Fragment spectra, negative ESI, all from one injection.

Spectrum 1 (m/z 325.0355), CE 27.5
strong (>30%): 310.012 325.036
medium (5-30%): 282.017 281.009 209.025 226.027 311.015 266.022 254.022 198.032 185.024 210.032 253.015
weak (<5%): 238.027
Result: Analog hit: Wedelolactone | COc1cc(O)c2c(c1)oc(=O)c1c3cc(O)c(O)cc3oc21 | [M-H]- | delta +12.0000 | +C. So [M-H]- of C17H10O7. The scaffold is a hypothesis.

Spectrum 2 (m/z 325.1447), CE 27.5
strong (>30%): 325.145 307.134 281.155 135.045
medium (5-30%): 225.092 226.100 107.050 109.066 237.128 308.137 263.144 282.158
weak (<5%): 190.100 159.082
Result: Composition C20H21O4-; not identified further. Estimated probability 1.00.
Peak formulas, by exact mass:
325.145 C20H21O4- precursor
307.134 C20H19O3- (loss of H2O)
281.155 C19H21O2- (loss of CO2)
263.144 C19H19O- (loss of CH2O3)
237.128 C17H17O- (loss of C3H4O3)
226.100 C15H14O2-•
225.092 C15H13O2-
159.082 C11H11O-
135.045 C8H7O2-
109.066 C7H9O-
107.050 C7H7O-

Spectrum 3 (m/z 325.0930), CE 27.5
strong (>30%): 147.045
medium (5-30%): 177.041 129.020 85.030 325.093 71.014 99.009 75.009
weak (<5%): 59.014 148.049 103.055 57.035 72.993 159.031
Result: Composition C15H17O8-; not identified further. Estimated probability 1.00.
Peak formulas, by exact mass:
325.093 C15H17O8- precursor
177.041 C6H9O6-
147.045 C9H7O2-
129.020 C5H5O4-
99.009 C4H3O3-
85.030 C4H5O2-
75.009 C2H3O3-
71.014 C3H3O2-
59.014 C2H3O2-

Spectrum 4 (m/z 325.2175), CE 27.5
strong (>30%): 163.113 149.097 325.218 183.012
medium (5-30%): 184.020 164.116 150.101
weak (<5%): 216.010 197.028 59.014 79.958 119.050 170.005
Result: C22H29O2-; most likely C22H30O2 as [M-H]-. No structure assigned. Estimated probability 1.00.
Chance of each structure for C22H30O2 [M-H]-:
Cc1cc(Cc2cc(C)cc(C(C)(C)C)c2O)c(O)c(C(C)C)c1 (0.19)
Cc1cc(Cc2cccc(C(C)(C)C)c2O)c(O)c(C(C)(C)C)c1 (0.05)
Cc1cc(Cc2cc(C(C)(C)C)ccc2O)c(O)c(C(C)(C)C)c1 (0.04)
Cc1cc(O)c(C(C)C)cc1Cc1cc(C(C)(C)C)c(O)cc1C (0.03)
Cc1cc(C(C)(C)C)cc(Cc2cc(C(C)(C)C)ccc2O)c1O (in silico) (0.03)
other (0.66)
Peak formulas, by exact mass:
325.218 C22H29O2- precursor
163.113 C11H15O-
149.097 C10H13O-

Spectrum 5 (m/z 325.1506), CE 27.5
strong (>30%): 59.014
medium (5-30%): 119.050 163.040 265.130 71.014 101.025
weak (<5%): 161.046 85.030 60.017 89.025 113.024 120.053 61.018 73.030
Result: Composition C13H25O9-; not identified further. Estimated probability 1.00.
Peak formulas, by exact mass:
265.130 C11H21O7- (loss of C2H4O2)
163.040 C9H7O3-
161.046 C6H9O5-
119.050 C8H7O-
101.025 C4H5O3-
71.014 C3H3O2-
59.014 C2H3O2-

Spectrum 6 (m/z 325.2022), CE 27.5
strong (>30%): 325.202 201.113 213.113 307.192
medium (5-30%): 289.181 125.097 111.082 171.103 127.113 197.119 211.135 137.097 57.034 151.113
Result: Composition C18H29O5-; not identified further. Estimated probability 1.00.
Peak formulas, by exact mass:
325.202 C18H29O5- precursor
307.192 C18H27O4- (loss of H2O)
289.181 C18H25O3- (loss of 2 H2O)
213.113 C11H17O4-
211.135 C12H19O3-
201.113 C10H17O4-
197.119 C11H17O3-
171.103 C9H15O3-
151.113 C10H15O-
137.097 C9H13O-
127.113 C8H15O-
125.097 C8H13O-
111.082 C7H11O-
57.034 C3H5O-

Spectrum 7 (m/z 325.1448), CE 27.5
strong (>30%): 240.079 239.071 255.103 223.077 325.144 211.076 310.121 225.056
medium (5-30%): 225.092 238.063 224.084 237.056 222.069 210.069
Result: Composition C20H21O4-; not identified further. Estimated probability 1.00.
Peak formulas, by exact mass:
325.144 C20H21O4- precursor
310.121 C19H18O4-•
255.103 C16H15O3- (loss of C4H6O)
240.079 C15H12O3-•
239.071 C15H11O3- (loss of C5H10O)
238.063 C15H10O3-•
237.056 C15H9O3- (loss of C5H12O)
225.092 C15H13O2-
225.056 C14H9O3-
224.084 C15H12O2-•
223.077 C15H11O2-
222.069 C15H10O2-•
211.076 C14H11O2-
210.069 C14H10O2-•

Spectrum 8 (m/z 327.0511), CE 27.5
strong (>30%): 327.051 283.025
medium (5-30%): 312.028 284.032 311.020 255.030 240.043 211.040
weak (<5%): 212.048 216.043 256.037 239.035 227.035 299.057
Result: Level 3: related to the [M-H]- ion of Acacetin, COc1ccc(-c2cc(=O)c3c(O)cc(O)cc3o2)cc1, with +CO2 (+43.9898 Da). So [M-H]- of C17H12O7. Treat the relationship as a lead only.
Peak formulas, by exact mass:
327.051 C17H11O7- precursor
284.032 C15H8O6-•
240.043 C14H8O4-•
227.035 C13H7O4-
216.043 C12H8O4-•
212.048 C13H8O3-•
211.040 C13H7O3-

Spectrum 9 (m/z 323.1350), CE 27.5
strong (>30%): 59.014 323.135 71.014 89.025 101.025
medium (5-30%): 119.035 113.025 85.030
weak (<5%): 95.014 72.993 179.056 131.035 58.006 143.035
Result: Composition C13H23O9-; not identified further. Estimated probability 1.00.
Peak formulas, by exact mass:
323.135 C13H23O9- precursor
119.035 C4H7O4-
113.025 C5H5O3-
101.025 C4H5O3-
95.014 C5H3O2-
89.025 C3H5O3-
85.030 C4H5O2-
71.014 C3H3O2-
59.014 C2H3O2-

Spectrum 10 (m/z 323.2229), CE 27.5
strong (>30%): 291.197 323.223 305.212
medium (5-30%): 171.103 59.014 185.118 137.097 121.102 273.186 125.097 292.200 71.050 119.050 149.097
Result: C19H31O4-; most likely C19H32O4 as [M-H]-. No structure assigned. Likely class: Fatty Acyls. Estimated probability 0.98.
Peak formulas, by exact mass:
323.223 C19H31O4- precursor
305.212 C19H29O3- (loss of H2O)
291.197 C18H27O3- (loss of CH4O)
273.186 C18H25O2- (loss of CH6O2)
185.118 C10H17O3-
171.103 C9H15O3-
149.097 C10H13O-
137.097 C9H13O-
125.097 C8H13O-
121.102 C9H13-
119.050 C8H7O-
71.050 C4H7O-
59.014 C2H3O2-

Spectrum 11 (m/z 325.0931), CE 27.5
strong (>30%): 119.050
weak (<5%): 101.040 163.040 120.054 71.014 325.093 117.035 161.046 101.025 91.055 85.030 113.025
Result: C15H17O8-; most likely C15H18O8 as [M-H]-. No structure assigned. Estimated probability 0.99.
Chance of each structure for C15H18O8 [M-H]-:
O=C(O)C(=Cc1ccccc1)OC1OC(CO)C(O)C(O)C1O (0.25)
C=C(C(=O)O)c1ccc(OC2OC(CO)C(O)C(O)C2O)cc1 (0.03)
other (0.72)
Peak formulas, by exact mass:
325.093 C15H17O8- precursor
163.040 C9H7O3-
119.050 C8H7O-
101.040 C8H5-

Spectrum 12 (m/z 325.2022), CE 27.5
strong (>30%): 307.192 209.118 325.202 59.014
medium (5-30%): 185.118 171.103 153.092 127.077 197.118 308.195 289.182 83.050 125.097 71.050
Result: C18H29O5-; most likely C18H30O5 as [M-H]-. No structure assigned. Estimated probability 0.98.
Peak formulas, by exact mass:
325.202 C18H29O5- precursor
307.192 C18H27O4- (loss of H2O)
289.182 C18H25O3- (loss of 2 H2O)
209.118 C12H17O3-
197.118 C11H17O3-
185.118 C10H17O3-
171.103 C9H15O3-
153.092 C9H13O2-
127.077 C7H11O2-
125.097 C8H13O-
83.050 C5H7O-
71.050 C4H7O-
59.014 C2H3O2-

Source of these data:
Species named by the depositors: Amorpha fruticosa
Acquired on: Q Exactive
Dataset: Reference metabolome of Amorpha fruticosa, several tissues, redundant spectra removed
